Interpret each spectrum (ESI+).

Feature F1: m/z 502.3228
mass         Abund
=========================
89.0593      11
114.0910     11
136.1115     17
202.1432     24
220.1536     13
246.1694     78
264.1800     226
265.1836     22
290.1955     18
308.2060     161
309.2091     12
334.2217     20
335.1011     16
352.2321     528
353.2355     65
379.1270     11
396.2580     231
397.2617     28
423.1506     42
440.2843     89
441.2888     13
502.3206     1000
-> Ion C22H48NO11+, likely [M+H]+ of C22H47NO11; structure open. Likely class: Benzene and substituted derivatives. Confidence 0.97. RT = 2.8 min.
Fragment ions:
m/z 502.3206 C22H48NO11+ (precursor)
m/z 440.2843 C20H42NO9+ (C2H6O2 lost)
m/z 396.2580 C18H38NO8+
m/z 352.2321 C16H34NO7+
m/z 308.2060 C14H30NO6+
m/z 264.1800 C12H26NO5+
m/z 246.1694 C12H24NO4+
m/z 202.1432 C10H20NO3+
Possible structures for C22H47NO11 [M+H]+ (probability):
OCCOCCOCCOCCN(CCOCCOCCO)CCOCCOCCOCCO (in silico), p=16%
OCCOCCOCCOCCOCCNCCOCCOCCOCCOCCOCCO, p=4%
other, p=80%

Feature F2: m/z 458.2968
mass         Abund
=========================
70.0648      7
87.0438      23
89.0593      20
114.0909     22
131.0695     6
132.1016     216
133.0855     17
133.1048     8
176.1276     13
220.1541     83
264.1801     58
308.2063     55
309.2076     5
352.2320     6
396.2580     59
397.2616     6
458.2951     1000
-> Ion C20H44NO10+, likely [M+H]+ of C20H43NO10; structure open. Confidence 0.76. RT = 2.9 min.
Fragment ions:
m/z 458.2951 C20H44NO10+ (precursor)
m/z 396.2580 C18H38NO8+ (C2H6O2 lost)
m/z 308.2063 C14H30NO6+
m/z 264.1801 C12H26NO5+
m/z 220.1541 C10H22NO4+
m/z 176.1276 C8H18NO3+
m/z 133.0855 C6H13O3+
m/z 132.1016 C6H14NO2+
m/z 114.0909 C6H12NO+
m/z 89.0593 C4H9O2+
m/z 87.0438 C4H7O2+
Possible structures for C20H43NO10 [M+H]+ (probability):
OCCOCCOCCOCCNCCOCCOCCOCCOCCOCCO, p=26%
OCCOCCOCCOCCN(CCOCCOCCO)CCOCCOCCO (in silico), p=3%
OCCOCCOCCOCCN(CCOCCO)CCOCCOCCOCCO (in silico), p=3%
other, p=68%

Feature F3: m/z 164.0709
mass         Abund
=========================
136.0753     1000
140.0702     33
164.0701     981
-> Ion formula C9H10NO2+; adduct and structure open. Confidence 0.99. RT = 4.8 min.
Fragment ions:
m/z 164.0701 C9H10NO2+ (precursor)
m/z 136.0753 C8H10NO+ (CO lost)

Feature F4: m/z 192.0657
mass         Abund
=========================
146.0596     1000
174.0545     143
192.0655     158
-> Ion C10H10NO3+, likely [M+H]+ of C10H9NO3; structure open. Confidence 0.97. RT = 3.4 min.
Fragment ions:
m/z 192.0655 C10H10NO3+ (precursor)
m/z 174.0545 C10H8NO2+ (H2O lost)
m/z 146.0596 C9H8NO+ (CH2O2 lost)
Possible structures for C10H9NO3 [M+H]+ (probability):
(2-oxo-2,3-dihydro-1H-indol-3-yl)acetic acid, O=C(O)CC1C(O)=Nc2ccccc21, p=27%
other, p=73%

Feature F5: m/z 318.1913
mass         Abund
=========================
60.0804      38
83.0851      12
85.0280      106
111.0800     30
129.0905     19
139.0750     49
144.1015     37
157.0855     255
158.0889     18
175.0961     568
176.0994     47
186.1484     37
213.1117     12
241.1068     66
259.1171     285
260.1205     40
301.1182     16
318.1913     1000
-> Ion formula C15H28NO6+; adduct and structure open. Likely class: Fatty Acyls. Confidence 1.00. RT = 3.1 min.
Fragment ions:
m/z 318.1913 C15H28NO6+ (precursor)
m/z 259.1171 C12H19O6+ (C3H9N lost)
m/z 241.1068 C12H17O5+ (C3H11NO lost)
m/z 186.1484 C10H20NO2+
m/z 175.0961 C8H15O4+
m/z 157.0855 C8H13O3+
m/z 144.1015 C7H14NO2+
m/z 139.0750 C8H11O2+
m/z 111.0800 C7H11O+
m/z 85.0280 C4H5O2+
m/z 60.0804 C3H10N+

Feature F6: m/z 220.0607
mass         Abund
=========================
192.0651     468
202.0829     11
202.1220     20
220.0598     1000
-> Ion C11H10NO4+, likely [M+H]+ of C11H9NO4; structure open. Likely class: Quinolines and derivatives. Confidence 0.99. RT = 3.2 min.
Fragment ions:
m/z 220.0598 C11H10NO4+ (precursor)
m/z 192.0651 C10H10NO3+ (CO lost)
Possible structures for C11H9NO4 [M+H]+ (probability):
4-hydroxy-8-methoxyquinoline-2-carboxylic acid, COc1cccc2c(O)cc(C(=O)O)nc12, p=42%
COc1cc(C(=O)O)nc2c(O)cccc12, p=4%
7-Methoxy-4-oxo-1,4-dihydroquinoline-2-carboxylic acid, COc1ccc2c(=O)cc(C(=O)O)[nH]c2c1, p=4%
6-Methoxykynurenic acid, COc1ccc2[nH]c(C(=O)O)cc(=O)c2c1, p=3%
other, p=47%

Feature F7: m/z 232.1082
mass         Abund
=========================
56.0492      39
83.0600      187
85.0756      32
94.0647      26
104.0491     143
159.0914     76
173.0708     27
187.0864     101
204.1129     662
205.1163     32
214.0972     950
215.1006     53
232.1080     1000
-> Neutral formula C12H13N3O2 ([M+H]+); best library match 4-Formylaminoantipyrine, SMILES c1ccccc1-n1c(=O)c(NC=O)c(C)n1C. (Organoheterocyclic compounds > Azoles). RT = 2.9 min.
Fragment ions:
m/z 232.1080 C12H14N3O2+ (precursor)
m/z 214.0972 C12H12N3O+ (H2O lost)
m/z 204.1129 C11H14N3O+ (CO lost)
m/z 187.0864 C11H11N2O+ (CH3NO lost)
m/z 173.0708 C10H9N2O+ (C2H5NO lost)
m/z 159.0914 C10H11N2+ (C2H3NO2 lost)
m/z 104.0491 C7H6N+
m/z 94.0647 C6H8N+
m/z 85.0756 C4H9N2+
m/z 83.0600 C4H7N2+
m/z 56.0492 C3H6N+

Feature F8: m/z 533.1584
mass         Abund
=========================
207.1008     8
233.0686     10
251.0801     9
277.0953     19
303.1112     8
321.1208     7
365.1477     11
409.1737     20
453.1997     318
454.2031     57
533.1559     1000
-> Not annotated. RT = 3.1 min

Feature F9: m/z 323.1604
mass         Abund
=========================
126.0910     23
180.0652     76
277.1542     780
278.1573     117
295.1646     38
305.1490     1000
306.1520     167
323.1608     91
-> Ion C16H23N2O5+, likely [M+H]+ of C16H22N2O5; structure open. Confidence 0.89. RT = 5.3 min.
Fragment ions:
m/z 323.1608 C16H23N2O5+ (precursor)
m/z 305.1490 C16H21N2O4+ (H2O lost)
m/z 277.1542 C15H21N2O3+ (CH2O2 lost)
m/z 180.0652 C9H10NO3+

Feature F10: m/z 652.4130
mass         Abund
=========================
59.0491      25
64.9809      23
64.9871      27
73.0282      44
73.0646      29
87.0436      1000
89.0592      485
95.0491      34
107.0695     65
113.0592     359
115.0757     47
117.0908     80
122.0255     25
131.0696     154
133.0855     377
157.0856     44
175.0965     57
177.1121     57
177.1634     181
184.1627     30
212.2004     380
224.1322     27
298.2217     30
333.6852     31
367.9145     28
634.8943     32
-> Ion formula C28H62NO15+; adduct and structure open. Likely class: Organooxygen compounds. Confidence 0.93. RT = 4.9 min.
Fragment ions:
m/z 212.2004 C13H26NO+
m/z 177.1634 C13H21+
m/z 177.1121 C8H17O4+
m/z 175.0965 C8H15O4+
m/z 157.0856 C8H13O3+
m/z 133.0855 C6H13O3+
m/z 131.0696 C6H11O3+
m/z 117.0908 C6H13O2+
m/z 115.0757 C6H11O2+
m/z 113.0592 C6H9O2+
m/z 107.0695 C4H11O3+
m/z 89.0592 C4H9O2+
m/z 87.0436 C4H7O2+
m/z 73.0282 C3H5O2+

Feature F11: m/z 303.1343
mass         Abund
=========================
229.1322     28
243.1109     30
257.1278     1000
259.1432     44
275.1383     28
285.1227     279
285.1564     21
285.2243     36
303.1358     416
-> Ion C16H19N2O4+, likely [M+H]+ of C16H18N2O4; structure open. Confidence 0.93. RT = 5.1 min.
Fragment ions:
m/z 303.1358 C16H19N2O4+ (precursor)
m/z 285.1227 C16H17N2O3+ (H2O lost)
m/z 259.1432 C15H19N2O2+ (CO2 lost)
m/z 257.1278 C15H17N2O2+ (CH2O2 lost)
Possible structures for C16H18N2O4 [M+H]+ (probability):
C=CC1=C(C)C(=CC2=C(C)C(CCC(=O)O)C(=O)N2)NC1=O, p=10%
CCC1=C(C)C(=O)NC1=CC1=NC(=O)C(CCC(=O)O)=C1C (in silico), p=7%
other, p=83%

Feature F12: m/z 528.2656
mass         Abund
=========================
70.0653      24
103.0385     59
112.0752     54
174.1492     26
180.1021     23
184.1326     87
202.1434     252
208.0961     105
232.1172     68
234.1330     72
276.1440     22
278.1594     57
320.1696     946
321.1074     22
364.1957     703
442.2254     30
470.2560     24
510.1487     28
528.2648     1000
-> Level 4: C22H42NO13+. RT = 2.9 min.
Fragment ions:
m/z 528.2648 C22H42NO13+ (precursor)
m/z 364.1957 C16H30NO8+
m/z 320.1696 C14H26NO7+
m/z 278.1594 C12H24NO6+
m/z 234.1330 C10H20NO5+
m/z 232.1172 C10H18NO5+
m/z 208.0961 C11H14NO3+
m/z 202.1434 C10H20NO3+
m/z 184.1326 C10H18NO2+
m/z 112.0752 C6H10NO+
m/z 103.0385 C4H7O3+

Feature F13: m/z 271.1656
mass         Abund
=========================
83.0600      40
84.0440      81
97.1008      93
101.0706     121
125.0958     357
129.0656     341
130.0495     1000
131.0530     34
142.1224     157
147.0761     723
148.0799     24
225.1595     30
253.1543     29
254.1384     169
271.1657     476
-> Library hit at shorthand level: FA 8:1 amide of glutamine | C13H22N2O4 | [M+H]+. Double-bond position and branching are not determined. Belongs to N-acyl amide. RT = 4.5 min.
Fragment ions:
m/z 271.1657 C13H23N2O4+ (precursor)
m/z 254.1384 C13H20NO4+ (NH3 lost)
m/z 253.1543 C13H21N2O3+ (H2O lost)
m/z 225.1595 C12H21N2O2+ (CH2O2 lost)
m/z 147.0761 C5H11N2O3+
m/z 142.1224 C8H16NO+
m/z 130.0495 C5H8NO3+
m/z 129.0656 C5H9N2O2+
m/z 125.0958 C8H13O+
m/z 101.0706 C4H9N2O+
m/z 97.1008 C7H13+
m/z 84.0440 C4H6NO+
m/z 83.0600 C4H7N2+

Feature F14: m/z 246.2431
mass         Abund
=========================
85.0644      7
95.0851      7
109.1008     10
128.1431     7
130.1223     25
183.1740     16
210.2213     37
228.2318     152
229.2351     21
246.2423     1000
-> Ion C14H32NO2+, likely [M+H]+ of C14H31NO2; structure open. Confidence 0.93. RT = 5.0 min.
Fragment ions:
m/z 246.2423 C14H32NO2+ (precursor)
m/z 228.2318 C14H30NO+ (H2O lost)
m/z 210.2213 C14H28N+ (2 H2O lost)
m/z 183.1740 C12H23O+ (C2H9NO lost)
m/z 130.1223 C7H16NO+
m/z 128.1431 C8H18N+
m/z 109.1008 C8H13+
m/z 95.0851 C7H11+
m/z 85.0644 C5H9O+

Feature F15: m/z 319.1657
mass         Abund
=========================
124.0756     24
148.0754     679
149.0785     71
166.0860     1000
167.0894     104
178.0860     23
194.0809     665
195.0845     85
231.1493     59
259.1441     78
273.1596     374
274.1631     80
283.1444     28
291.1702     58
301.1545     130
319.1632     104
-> Ion C17H23N2O4+, likely [M+H]+ of C17H22N2O4; structure open. Confidence 0.96. RT = 5.0 min.
Fragment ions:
m/z 319.1632 C17H23N2O4+ (precursor)
m/z 301.1545 C17H21N2O3+ (H2O lost)
m/z 291.1702 C16H23N2O3+ (CO lost)
m/z 273.1596 C16H21N2O2+ (CH2O2 lost)
m/z 259.1441 C15H19N2O2+ (C2H4O2 lost)
m/z 231.1493 C14H19N2O+ (C3H4O3 lost)
m/z 194.0809 C10H12NO3+
m/z 166.0860 C9H12NO2+
m/z 148.0754 C9H10NO+

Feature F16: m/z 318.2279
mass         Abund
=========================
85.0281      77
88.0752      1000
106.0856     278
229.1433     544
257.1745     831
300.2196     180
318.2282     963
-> Ion C16H32NO5+, likely [M+H]+ of C16H31NO5; structure open. Confidence 0.95. RT = 5.5 min.
Fragment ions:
m/z 318.2282 C16H32NO5+ (precursor)
m/z 257.1745 C14H25O4+ (C2H7NO lost)
m/z 229.1433 C12H21O4+ (C4H11NO lost)
m/z 106.0856 C4H12NO2+
m/z 88.0752 C4H10NO+
m/z 85.0281 C4H5O2+
Possible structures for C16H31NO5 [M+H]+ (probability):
O=C(O)CCCCCCCCCCC(=O)OCCNCCO (in silico), p=20%
other, p=80%

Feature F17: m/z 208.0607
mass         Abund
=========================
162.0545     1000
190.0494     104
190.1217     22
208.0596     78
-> Ion C10H10NO4+, likely [M+H]+ of C10H9NO4; structure open. Confidence 0.71. RT = 2.7 min.
Fragment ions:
m/z 208.0596 C10H10NO4+ (precursor)
m/z 190.0494 C10H8NO3+ (H2O lost)
m/z 162.0545 C9H8NO2+ (CH2O2 lost)
Possible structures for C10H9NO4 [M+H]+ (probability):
JS-1, O=C(O)C1Cc2cc(O)c(O)cc2C=N1, p=14%
6,8-dihydroxy-3,4-dihydroisoquinoline-3-carboxylic acid, O=C(O)C1Cc2cc(O)cc(O)c2C=N1, p=9%
2-methyl-5,6-dioxo-1,3-dihydroindole-2-carboxylic acid, CC1(C(=O)O)CC2=CC(=O)C(=O)C=C2N1, p=5%
other, p=72%

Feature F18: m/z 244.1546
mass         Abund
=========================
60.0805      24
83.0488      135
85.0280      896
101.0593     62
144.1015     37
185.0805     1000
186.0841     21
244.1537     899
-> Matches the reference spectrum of CAR 5:1: C12H22NO4, ion [M]+. The chain is known only by its carbons and double bonds. Belongs to acylcarnitine. RT = 2.7 min.
Fragment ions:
m/z 244.1537 C12H22NO4+ (precursor)
m/z 185.0805 C9H13O4+ (C3H9N lost)
m/z 144.1015 C7H14NO2+
m/z 101.0593 C5H9O2+
m/z 85.0280 C4H5O2+
m/z 83.0488 C5H7O+
m/z 60.0805 C3H10N+

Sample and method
Source given for the study: environmental samples
Instrument: LTQ Orbitrap Elite
Material: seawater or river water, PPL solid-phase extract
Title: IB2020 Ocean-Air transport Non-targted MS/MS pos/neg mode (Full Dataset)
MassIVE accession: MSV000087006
